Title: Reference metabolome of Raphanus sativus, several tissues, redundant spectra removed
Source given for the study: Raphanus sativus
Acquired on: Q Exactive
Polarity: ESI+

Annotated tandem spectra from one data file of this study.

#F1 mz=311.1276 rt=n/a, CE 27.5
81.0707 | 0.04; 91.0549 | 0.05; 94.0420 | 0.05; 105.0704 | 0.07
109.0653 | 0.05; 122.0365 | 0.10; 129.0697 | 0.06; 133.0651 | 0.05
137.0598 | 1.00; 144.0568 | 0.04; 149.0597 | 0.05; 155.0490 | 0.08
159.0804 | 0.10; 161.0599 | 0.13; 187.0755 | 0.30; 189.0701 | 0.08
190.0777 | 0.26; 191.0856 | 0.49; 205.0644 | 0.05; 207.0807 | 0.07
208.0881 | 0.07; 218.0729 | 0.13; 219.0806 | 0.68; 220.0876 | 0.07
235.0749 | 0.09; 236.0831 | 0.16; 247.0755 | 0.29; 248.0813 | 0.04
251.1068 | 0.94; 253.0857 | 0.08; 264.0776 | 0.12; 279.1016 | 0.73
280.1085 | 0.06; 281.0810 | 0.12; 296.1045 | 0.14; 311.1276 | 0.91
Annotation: Composition C19H19O4+; not identified further. (p = 1.00).
Peak assignments: m/z 81.0707 C6H9+; m/z 91.0549 C7H7+; m/z 105.0704 C8H9+; m/z 109.0653 C7H9O+; m/z 129.0697 C10H9+ loss of C9H10O4; m/z 133.0651 C9H9O+ loss of C10H10O3; m/z 137.0598 C8H9O2+ loss of C11H10O2; m/z 149.0597 C9H9O2+ loss of C10H10O2; m/z 155.0490 C11H7O+ loss of C8H12O3; m/z 159.0804 C11H11O+ loss of C8H8O3; m/z 161.0599 C10H9O2+ loss of C9H10O2; m/z 187.0755 C12H11O2+ loss of C7H8O2; m/z 189.0701 C15H9+ loss of C4H10O4; m/z 190.0777 C15H10+•; m/z 191.0856 C15H11+ loss of C4H8O4; m/z 205.0644 C15H9O+ loss of C4H10O3; m/z 207.0807 C15H11O+ loss of C4H8O3; m/z 218.0729 C16H10O+•; m/z 219.0806 C16H11O+ loss of C3H8O3; m/z 236.0831 C16H12O2+•; m/z 247.0755 C17H11O2+ loss of C2H8O2; m/z 251.1068 C17H15O2+ loss of C2H4O2; m/z 253.0857 C16H13O3+ loss of C3H6O; m/z 279.1016 C18H15O3+ loss of CH4O; m/z 281.0810 C17H13O4+ loss of C2H6; m/z 296.1045 C18H16O4+•; m/z 311.1276 precursor

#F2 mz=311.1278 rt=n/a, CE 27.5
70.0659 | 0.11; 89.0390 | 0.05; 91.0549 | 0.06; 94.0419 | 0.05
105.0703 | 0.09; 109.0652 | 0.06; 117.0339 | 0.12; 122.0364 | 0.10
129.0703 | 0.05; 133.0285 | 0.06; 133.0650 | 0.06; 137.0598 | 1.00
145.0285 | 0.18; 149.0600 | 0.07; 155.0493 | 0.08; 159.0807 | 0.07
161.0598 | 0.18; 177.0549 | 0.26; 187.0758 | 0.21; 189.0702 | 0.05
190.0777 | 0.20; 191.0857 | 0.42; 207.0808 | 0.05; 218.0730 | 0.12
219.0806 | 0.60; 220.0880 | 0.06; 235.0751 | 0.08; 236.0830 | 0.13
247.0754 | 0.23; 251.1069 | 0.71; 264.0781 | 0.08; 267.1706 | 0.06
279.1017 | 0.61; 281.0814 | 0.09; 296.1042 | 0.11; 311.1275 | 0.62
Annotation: Level 4: C19H19O4+.
Peak assignments: m/z 89.0390 C7H5+; m/z 91.0549 C7H7+; m/z 105.0703 C8H9+; m/z 109.0652 C7H9O+; m/z 117.0339 C8H5O+ loss of C11H14O3; m/z 129.0703 C10H9+ loss of C9H10O4; m/z 133.0285 C8H5O2+ loss of C11H14O2; m/z 133.0650 C9H9O+ loss of C10H10O3; m/z 137.0598 C8H9O2+ loss of C11H10O2; m/z 145.0285 C9H5O2+ loss of C10H14O2; m/z 149.0600 C9H9O2+ loss of C10H10O2; m/z 155.0493 C11H7O+ loss of C8H12O3; m/z 159.0807 C11H11O+ loss of C8H8O3; m/z 161.0598 C10H9O2+ loss of C9H10O2; m/z 177.0549 C10H9O3+ loss of C9H10O; m/z 187.0758 C12H11O2+ loss of C7H8O2; m/z 189.0702 C15H9+ loss of C4H10O4; m/z 190.0777 C15H10+•; m/z 191.0857 C15H11+ loss of C4H8O4; m/z 207.0808 C15H11O+ loss of C4H8O3; m/z 218.0730 C16H10O+•; m/z 219.0806 C16H11O+ loss of C3H8O3; m/z 235.0751 C16H11O2+ loss of C3H8O2; m/z 236.0830 C16H12O2+•; m/z 247.0754 C17H11O2+ loss of C2H8O2; m/z 251.1069 C17H15O2+ loss of C2H4O2; m/z 279.1017 C18H15O3+ loss of CH4O; m/z 281.0814 C17H13O4+ loss of C2H6; m/z 296.1042 C18H16O4+•; m/z 311.1275 precursor

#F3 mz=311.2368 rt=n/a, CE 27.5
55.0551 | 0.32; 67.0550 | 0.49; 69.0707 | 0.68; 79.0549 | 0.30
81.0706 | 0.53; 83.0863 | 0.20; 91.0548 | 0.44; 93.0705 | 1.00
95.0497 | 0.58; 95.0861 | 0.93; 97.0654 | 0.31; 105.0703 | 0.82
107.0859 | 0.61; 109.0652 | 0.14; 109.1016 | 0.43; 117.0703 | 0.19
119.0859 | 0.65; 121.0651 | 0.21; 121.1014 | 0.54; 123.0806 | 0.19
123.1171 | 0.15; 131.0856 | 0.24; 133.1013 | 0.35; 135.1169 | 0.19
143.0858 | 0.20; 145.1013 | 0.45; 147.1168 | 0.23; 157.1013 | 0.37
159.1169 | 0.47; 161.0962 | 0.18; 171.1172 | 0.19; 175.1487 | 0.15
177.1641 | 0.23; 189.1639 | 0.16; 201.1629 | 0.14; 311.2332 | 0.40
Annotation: Composition C22H31O+; not identified further. (p = 0.99).
Chance of each structure: 0.07 Desogestrel, C#CC1(O)CCC2C3CCC4=CCCCC4C3C(=C)CC21CC as [M+H]+; 0.07 CC(C=CC=C(C)C1=CC2=C(C)CCCC2(C)CCC1)=CC=O as [M+H]+; 0.06 CC(C=CC=C(C)C1=CC2=C(CCC1)CCCC2(C)C)=CC=O as [M+H]+; 0.04 CC12Cc3cocc3CC1CCC1C2CCC2(C)C1CCC2(C)O as [M+H-H2O]+; 0.76 something else
Peak assignments: m/z 55.0551 C4H7+; m/z 67.0550 C5H7+; m/z 69.0707 C5H9+; m/z 79.0549 C6H7+; m/z 81.0706 C6H9+; m/z 83.0863 C6H11+; m/z 91.0548 C7H7+; m/z 93.0705 C7H9+; m/z 95.0497 C6H7O+; m/z 95.0861 C7H11+; m/z 97.0654 C6H9O+; m/z 105.0703 C8H9+; m/z 107.0859 C8H11+; m/z 109.0652 C7H9O+; m/z 109.1016 C8H13+; m/z 117.0703 C9H9+ loss of C13H22O; m/z 119.0859 C9H11+ loss of C13H20O; m/z 121.0651 C8H9O+ loss of C14H22; m/z 121.1014 C9H13+ loss of C13H18O; m/z 123.0806 C8H11O+ loss of C14H20; m/z 123.1171 C9H15+ loss of C13H16O; m/z 131.0856 C10H11+ loss of C12H20O; m/z 133.1013 C10H13+ loss of C12H18O; m/z 135.1169 C10H15+ loss of C12H16O; m/z 143.0858 C11H11+ loss of C11H20O; m/z 145.1013 C11H13+ loss of C11H18O; m/z 147.1168 C11H15+ loss of C11H16O; m/z 157.1013 C12H13+ loss of C10H18O; m/z 159.1169 C12H15+ loss of C10H16O; m/z 161.0962 C11H13O+ loss of C11H18; m/z 171.1172 C13H15+ loss of C9H16O; m/z 175.1487 C13H19+ loss of C9H12O; m/z 177.1641 C13H21+ loss of C9H10O; m/z 189.1639 C14H21+ loss of C8H10O

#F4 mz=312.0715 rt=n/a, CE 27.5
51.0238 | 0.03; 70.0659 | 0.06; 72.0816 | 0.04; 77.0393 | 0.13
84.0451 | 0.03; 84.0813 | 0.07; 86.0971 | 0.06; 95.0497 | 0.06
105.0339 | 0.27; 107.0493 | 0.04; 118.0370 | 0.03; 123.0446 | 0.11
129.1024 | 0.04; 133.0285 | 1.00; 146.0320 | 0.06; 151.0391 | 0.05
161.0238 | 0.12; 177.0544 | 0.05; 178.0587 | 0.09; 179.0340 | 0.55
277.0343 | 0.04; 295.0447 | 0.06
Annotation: Composition C13H14NO8+; not identified further. (p = 1.00).
Peak assignments: m/z 77.0393 C6H5+; m/z 95.0497 C6H7O+; m/z 105.0339 C7H5O+; m/z 107.0493 C7H7O+; m/z 123.0446 C7H7O2+ loss of C6H7NO6; m/z 133.0285 C8H5O2+ loss of C5H9NO6; m/z 151.0391 C8H7O3+ loss of C5H7NO5; m/z 161.0238 C9H5O3+ loss of C4H9NO5; m/z 177.0544 C10H9O3+ loss of C3H5NO5; m/z 179.0340 C9H7O4+ loss of C4H7NO4; m/z 277.0343 C13H9O7+ loss of H2O + NH3; m/z 295.0447 C13H11O8+ loss of NH3

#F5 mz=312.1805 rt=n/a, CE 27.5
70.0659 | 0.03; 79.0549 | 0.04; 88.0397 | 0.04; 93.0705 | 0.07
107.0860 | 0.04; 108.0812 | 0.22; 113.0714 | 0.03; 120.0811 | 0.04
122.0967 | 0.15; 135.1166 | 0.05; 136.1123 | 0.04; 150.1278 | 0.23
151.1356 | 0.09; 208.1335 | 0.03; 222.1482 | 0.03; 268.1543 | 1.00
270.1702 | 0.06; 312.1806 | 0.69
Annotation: Composition C16H26NO5+; not identified further. (p = 0.96).
Peak assignments: m/z 79.0549 C6H7+; m/z 93.0705 C7H9+; m/z 108.0812 C7H10N+; m/z 120.0811 C8H10N+ loss of C8H16O5; m/z 122.0967 C8H12N+ loss of C8H14O5; m/z 135.1166 C10H15+ loss of C6H11NO5; m/z 136.1123 C9H14N+ loss of C7H12O5; m/z 150.1278 C10H16N+ loss of C6H10O5; m/z 268.1543 C14H22NO4+ loss of C2H4O; m/z 270.1702 C14H24NO4+ loss of C2H2O; m/z 312.1806 precursor

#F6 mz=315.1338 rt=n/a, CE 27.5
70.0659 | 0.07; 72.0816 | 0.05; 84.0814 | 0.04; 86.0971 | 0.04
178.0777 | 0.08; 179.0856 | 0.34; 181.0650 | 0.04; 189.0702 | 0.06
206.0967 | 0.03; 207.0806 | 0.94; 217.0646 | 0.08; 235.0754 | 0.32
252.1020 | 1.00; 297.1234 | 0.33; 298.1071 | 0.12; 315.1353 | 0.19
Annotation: Composition C17H19N2O4+; not identified further. (p = 0.97).
Peak assignments: m/z 70.0659 C4H8N+; m/z 72.0816 C4H10N+; m/z 84.0814 C5H10N+; m/z 179.0856 C14H11+ loss of C3H8N2O4; m/z 189.0702 C15H9+ loss of C2H10N2O4; m/z 207.0806 C15H11O+ loss of C2H8N2O3; m/z 217.0646 C16H9O+ loss of CH10N2O3; m/z 235.0754 C16H11O2+ loss of CH8N2O2; m/z 252.1020 C16H14NO2+ loss of CH5NO2; m/z 297.1234 C17H17N2O3+ loss of H2O; m/z 315.1353 precursor

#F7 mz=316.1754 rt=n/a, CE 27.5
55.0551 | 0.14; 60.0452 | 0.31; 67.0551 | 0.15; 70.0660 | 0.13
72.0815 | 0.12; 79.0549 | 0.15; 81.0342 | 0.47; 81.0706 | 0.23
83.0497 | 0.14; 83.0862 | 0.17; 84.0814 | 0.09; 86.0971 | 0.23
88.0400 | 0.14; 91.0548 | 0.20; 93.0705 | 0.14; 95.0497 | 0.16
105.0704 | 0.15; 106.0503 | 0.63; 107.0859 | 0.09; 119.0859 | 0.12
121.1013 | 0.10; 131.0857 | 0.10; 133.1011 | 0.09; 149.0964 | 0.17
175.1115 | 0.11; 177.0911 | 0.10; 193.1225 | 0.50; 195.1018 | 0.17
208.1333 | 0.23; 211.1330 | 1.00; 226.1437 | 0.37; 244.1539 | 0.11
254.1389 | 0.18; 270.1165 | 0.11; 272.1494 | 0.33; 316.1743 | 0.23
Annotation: Composition C15H26NO6+; not identified further. (p = 1.00).
Peak assignments: m/z 55.0551 C4H7+; m/z 60.0452 C2H6NO+; m/z 67.0551 C5H7+; m/z 70.0660 C4H8N+; m/z 72.0815 C4H10N+; m/z 79.0549 C6H7+; m/z 81.0342 C5H5O+; m/z 81.0706 C6H9+; m/z 83.0497 C5H7O+; m/z 83.0862 C6H11+; m/z 84.0814 C5H10N+; m/z 86.0971 C5H12N+; m/z 88.0400 C3H6NO2+; m/z 91.0548 C7H7+; m/z 93.0705 C7H9+; m/z 95.0497 C6H7O+; m/z 105.0704 C8H9+; m/z 106.0503 C3H8NO3+; m/z 107.0859 C8H11+; m/z 119.0859 C9H11+ loss of C6H15NO6; m/z 121.1013 C9H13+ loss of C6H13NO6; m/z 131.0857 C10H11+ loss of C5H15NO6; m/z 133.1011 C10H13+ loss of C5H13NO6; m/z 149.0964 C10H13O+ loss of C5H13NO5; m/z 175.1115 C12H15O+ loss of C3H11NO5; m/z 193.1225 C12H17O2+ loss of C3H9NO4; m/z 195.1018 C11H15O3+ loss of C4H11NO3; m/z 208.1333 C12H18NO2+ loss of C3H8O4; m/z 211.1330 C12H19O3+ loss of C3H7NO3; m/z 226.1437 C12H20NO3+ loss of C3H6O3; m/z 254.1389 C13H20NO4+ loss of C2H6O2; m/z 272.1494 C13H22NO5+ loss of C2H4O; m/z 316.1743 precursor

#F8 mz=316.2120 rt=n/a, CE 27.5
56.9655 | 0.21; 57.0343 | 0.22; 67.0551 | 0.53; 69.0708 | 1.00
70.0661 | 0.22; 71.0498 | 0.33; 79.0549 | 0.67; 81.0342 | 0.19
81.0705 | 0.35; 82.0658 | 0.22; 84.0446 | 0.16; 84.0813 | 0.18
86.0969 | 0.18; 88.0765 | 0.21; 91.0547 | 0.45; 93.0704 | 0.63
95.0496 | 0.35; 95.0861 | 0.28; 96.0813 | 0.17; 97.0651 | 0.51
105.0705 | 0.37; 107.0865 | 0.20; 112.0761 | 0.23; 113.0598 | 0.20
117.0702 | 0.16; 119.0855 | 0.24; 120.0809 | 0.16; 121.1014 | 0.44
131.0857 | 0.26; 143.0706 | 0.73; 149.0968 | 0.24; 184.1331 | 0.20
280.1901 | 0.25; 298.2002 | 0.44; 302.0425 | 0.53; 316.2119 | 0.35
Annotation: Composition C16H30NO5+; not identified further. (p = 0.99).
Peak assignments: m/z 57.0343 C3H5O+; m/z 67.0551 C5H7+; m/z 69.0708 C5H9+; m/z 70.0661 C4H8N+; m/z 71.0498 C4H7O+; m/z 79.0549 C6H7+; m/z 81.0342 C5H5O+; m/z 81.0705 C6H9+; m/z 82.0658 C5H8N+; m/z 84.0446 C4H6NO+; m/z 84.0813 C5H10N+; m/z 86.0969 C5H12N+; m/z 88.0765 C4H10NO+; m/z 91.0547 C7H7+; m/z 93.0704 C7H9+; m/z 95.0496 C6H7O+; m/z 95.0861 C7H11+; m/z 96.0813 C6H10N+; m/z 97.0651 C6H9O+; m/z 105.0705 C8H9+; m/z 107.0865 C8H11+; m/z 112.0761 C6H10NO+; m/z 113.0598 C6H9O2+; m/z 117.0702 C9H9+ loss of C7H21NO5; m/z 119.0855 C9H11+ loss of C7H19NO5; m/z 120.0809 C8H10N+ loss of C8H20O5; m/z 121.1014 C9H13+ loss of C7H17NO5; m/z 131.0857 C10H11+ loss of C6H19NO5; m/z 143.0706 C7H11O3+ loss of C9H19NO2; m/z 149.0968 C10H13O+ loss of C6H17NO4; m/z 184.1331 C10H18NO2+ loss of C6H12O3; m/z 316.2119 precursor

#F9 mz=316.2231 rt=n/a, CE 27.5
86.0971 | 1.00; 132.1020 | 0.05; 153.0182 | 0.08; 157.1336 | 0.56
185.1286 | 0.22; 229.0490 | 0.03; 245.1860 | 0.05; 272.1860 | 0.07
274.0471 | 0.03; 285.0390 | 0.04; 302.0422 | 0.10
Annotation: C15H30N3O4+; most likely C15H29N3O4 as [M+H]+. No structure assigned. (p = 0.96).
Chance of each structure for C15H29N3O4 [M+H]+: 0.08 Ala-Ile-Ile, CCC(C)C(NC(=O)C(NC(=O)C(C)N)C(C)CC)C(=O)O; 0.06 Ala-Ile-Leu, CCC(C)C(NC(=O)C(C)N)C(=O)NC(CC(C)C)C(=O)O; 0.05 Ala-Leu-Ile, CCC(C)C(NC(=O)C(CC(C)C)NC(=O)C(C)N)C(=O)O; 0.03 Ala-Leu-Leu, CC(C)CC(NC(=O)C(CC(C)C)NC(=O)C(C)N)C(=O)O; 0.78 something else
Peak assignments: m/z 86.0971 C5H12N+; m/z 132.1020 C6H14NO2+ loss of C9H16N2O2; m/z 153.0182 C7H5O4+ loss of C8H25N3; m/z 157.1336 C8H17N2O+ loss of C7H13NO3; m/z 185.1286 C9H17N2O2+ loss of C6H13NO2; m/z 245.1860 C12H25N2O3+ loss of C3H5NO; m/z 272.1860 C14H26NO4+ loss of CH4N2

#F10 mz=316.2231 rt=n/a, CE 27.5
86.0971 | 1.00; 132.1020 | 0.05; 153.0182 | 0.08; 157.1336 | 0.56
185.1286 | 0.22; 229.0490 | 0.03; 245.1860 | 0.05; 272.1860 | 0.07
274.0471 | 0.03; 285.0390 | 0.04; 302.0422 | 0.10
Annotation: C15H30N3O4+; most likely C15H29N3O4 as [M+H]+. No structure assigned. (p = 0.96).
Chance of each structure for C15H29N3O4 [M+H]+: 0.08 Ala-Ile-Ile, CCC(C)C(NC(=O)C(NC(=O)C(C)N)C(C)CC)C(=O)O; 0.06 Ala-Ile-Leu, CCC(C)C(NC(=O)C(C)N)C(=O)NC(CC(C)C)C(=O)O; 0.05 Ala-Leu-Ile, CCC(C)C(NC(=O)C(CC(C)C)NC(=O)C(C)N)C(=O)O; 0.03 Ala-Leu-Leu, CC(C)CC(NC(=O)C(CC(C)C)NC(=O)C(C)N)C(=O)O; 0.78 something else
Peak assignments: m/z 86.0971 C5H12N+; m/z 132.1020 C6H14NO2+ loss of C9H16N2O2; m/z 153.0182 C7H5O4+ loss of C8H25N3; m/z 157.1336 C8H17N2O+ loss of C7H13NO3; m/z 185.1286 C9H17N2O2+ loss of C6H13NO2; m/z 245.1860 C12H25N2O3+ loss of C3H5NO; m/z 272.1860 C14H26NO4+ loss of CH4N2

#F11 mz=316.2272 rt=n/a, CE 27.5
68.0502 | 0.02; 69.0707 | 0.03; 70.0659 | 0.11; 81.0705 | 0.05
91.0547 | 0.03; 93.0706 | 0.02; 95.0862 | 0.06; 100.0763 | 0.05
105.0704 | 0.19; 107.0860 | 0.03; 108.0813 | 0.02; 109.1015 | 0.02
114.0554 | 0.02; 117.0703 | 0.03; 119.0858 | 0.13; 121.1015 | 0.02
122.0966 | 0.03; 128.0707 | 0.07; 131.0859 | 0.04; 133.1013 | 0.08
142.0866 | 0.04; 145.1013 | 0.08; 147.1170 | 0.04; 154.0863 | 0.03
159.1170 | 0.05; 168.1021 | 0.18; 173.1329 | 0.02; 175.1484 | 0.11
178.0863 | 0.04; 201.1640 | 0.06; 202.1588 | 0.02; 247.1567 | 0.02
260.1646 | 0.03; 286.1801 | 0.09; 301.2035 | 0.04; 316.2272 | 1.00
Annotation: Composition C20H30NO2+; not identified further. (p = 0.99).
Peak assignments: m/z 68.0502 C4H6N+; m/z 69.0707 C5H9+; m/z 70.0659 C4H8N+; m/z 81.0705 C6H9+; m/z 91.0547 C7H7+; m/z 93.0706 C7H9+; m/z 95.0862 C7H11+; m/z 100.0763 C5H10NO+; m/z 105.0704 C8H9+; m/z 107.0860 C8H11+; m/z 108.0813 C7H10N+; m/z 109.1015 C8H13+; m/z 114.0554 C5H8NO2+; m/z 117.0703 C9H9+ loss of C11H21NO2; m/z 119.0858 C9H11+ loss of C11H19NO2; m/z 121.1015 C9H13+ loss of C11H17NO2; m/z 122.0966 C8H12N+ loss of C12H18O2; m/z 128.0707 C6H10NO2+ loss of C14H20; m/z 131.0859 C10H11+ loss of C10H19NO2; m/z 133.1013 C10H13+ loss of C10H17NO2; m/z 142.0866 C7H12NO2+ loss of C13H18; m/z 145.1013 C11H13+ loss of C9H17NO2; m/z 147.1170 C11H15+ loss of C9H15NO2; m/z 154.0863 C8H12NO2+ loss of C12H18; m/z 159.1170 C12H15+ loss of C8H15NO2; m/z 168.1021 C9H14NO2+ loss of C11H16; m/z 173.1329 C13H17+ loss of C7H13NO2; m/z 175.1484 C13H19+ loss of C7H11NO2; m/z 178.0863 C10H12NO2+ loss of C10H18; m/z 201.1640 C15H21+ loss of C5H9NO2; m/z 202.1588 C14H20N+ loss of C6H10O2; m/z 247.1567 C15H21NO2+•; m/z 260.1646 C16H22NO2+ loss of C4H8; m/z 286.1801 C18H24NO2+ loss of C2H6; m/z 301.2035 C19H27NO2+•; m/z 316.2272 precursor

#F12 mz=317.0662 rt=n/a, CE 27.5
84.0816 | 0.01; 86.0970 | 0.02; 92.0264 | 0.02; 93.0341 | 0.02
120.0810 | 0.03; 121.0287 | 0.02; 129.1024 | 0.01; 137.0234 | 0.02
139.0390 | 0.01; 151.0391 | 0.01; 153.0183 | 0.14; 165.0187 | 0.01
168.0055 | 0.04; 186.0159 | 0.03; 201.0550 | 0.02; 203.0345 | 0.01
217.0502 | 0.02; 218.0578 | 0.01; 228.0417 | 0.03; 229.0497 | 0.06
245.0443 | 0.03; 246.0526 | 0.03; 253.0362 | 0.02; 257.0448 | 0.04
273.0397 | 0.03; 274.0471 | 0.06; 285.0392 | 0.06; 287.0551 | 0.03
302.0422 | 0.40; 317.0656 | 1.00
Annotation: Composition C16H13O7+; not identified further. Likely class: Flavonoids. (p = 1.00).
Peak assignments: m/z 93.0341 C6H5O+; m/z 121.0287 C7H5O2+ loss of C9H8O5; m/z 137.0234 C7H5O3+ loss of C9H8O4; m/z 153.0183 C7H5O4+ loss of C9H8O3; m/z 201.0550 C12H9O3+ loss of C4H4O4; m/z 217.0502 C12H9O4+ loss of C4H4O3; m/z 229.0497 C13H9O4+ loss of C3H4O3; m/z 245.0443 C13H9O5+ loss of C3H4O2; m/z 257.0448 C14H9O5+ loss of C2H4O2; m/z 273.0397 C14H9O6+ loss of C2H4O; m/z 274.0471 C14H10O6+•; m/z 285.0392 C15H9O6+ loss of CH4O; m/z 287.0551 C15H11O6+ loss of CH2O; m/z 302.0422 C15H10O7+•; m/z 317.0656 precursor
